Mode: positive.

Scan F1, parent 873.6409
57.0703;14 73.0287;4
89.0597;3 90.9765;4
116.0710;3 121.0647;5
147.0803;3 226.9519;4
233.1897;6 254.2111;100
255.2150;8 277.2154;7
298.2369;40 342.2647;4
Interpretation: Unassigned. tR 8.8 min.

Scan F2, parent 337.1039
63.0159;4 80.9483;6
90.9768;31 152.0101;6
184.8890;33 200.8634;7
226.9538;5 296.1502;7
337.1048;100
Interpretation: No annotation. tR 8.3 min.

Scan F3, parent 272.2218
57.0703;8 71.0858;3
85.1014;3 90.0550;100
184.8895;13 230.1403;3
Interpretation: C15H30NO3+; most likely C15H29NO3 as [M+H]+. No structure assigned. tR 8.5 min.
Structure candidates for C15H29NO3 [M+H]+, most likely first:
- 2-(dodecanoylamino)propanoic acid, CCCCCCCCCCCC(=O)NC(C)C(=O)O 0.07
- N-Dodecanoyl-N-methylglycine, CCCCCCCCCCCC(=O)N(C)CC(=O)O 0.06
- other 0.87
Assigned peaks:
- 90.0550: C3H8NO2+
- 57.0703: C4H9+

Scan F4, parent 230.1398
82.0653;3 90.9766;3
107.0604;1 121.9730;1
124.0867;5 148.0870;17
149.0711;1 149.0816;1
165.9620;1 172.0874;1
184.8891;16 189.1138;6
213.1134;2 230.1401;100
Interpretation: The ion is C12H16N5+. tR 9.0 min.
Assigned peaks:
- 230.1401: precursor
- 213.1134: C12H13N4+ (loss of NH3)
- 189.1138: C10H13N4+ (loss of C2H3N)
- 149.0816: C7H9N4+ (loss of C5H7N)
- 148.0870: C8H10N3+ (loss of C4H6N2)
- 124.0867: C6H10N3+
- 82.0653: C5H8N+

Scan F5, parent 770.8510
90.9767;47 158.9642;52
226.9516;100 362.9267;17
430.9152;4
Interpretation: Unassigned. tR 8.5 min.

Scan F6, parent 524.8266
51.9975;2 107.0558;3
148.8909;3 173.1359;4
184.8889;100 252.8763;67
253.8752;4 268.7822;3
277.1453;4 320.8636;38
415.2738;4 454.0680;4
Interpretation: No annotation. tR 8.3 min.

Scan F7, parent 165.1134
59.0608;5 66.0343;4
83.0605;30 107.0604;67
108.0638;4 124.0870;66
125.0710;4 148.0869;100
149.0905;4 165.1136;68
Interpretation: The ion is C8H13N4+. tR 8.8 min.
Assigned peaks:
- 165.1136: precursor
- 148.0869: C8H10N3+ (loss of NH3)
- 124.0870: C6H10N3+ (loss of C2H3N)
- 107.0604: C6H7N2+ (loss of C2H6N2)
- 83.0605: C4H7N2+ (loss of C4H6N2)
- 66.0343: C4H4N+ (loss of C4H9N3)
- 59.0608: C2H7N2+

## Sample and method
Sample origin: Homo sapiens
MS platform: Q Exactive
Treatment: stored in buffer
Method: C18 RP UHPLC positive, Q Exactive
Material: stool
Dataset: Neurogerm Core buffer-stored samples.
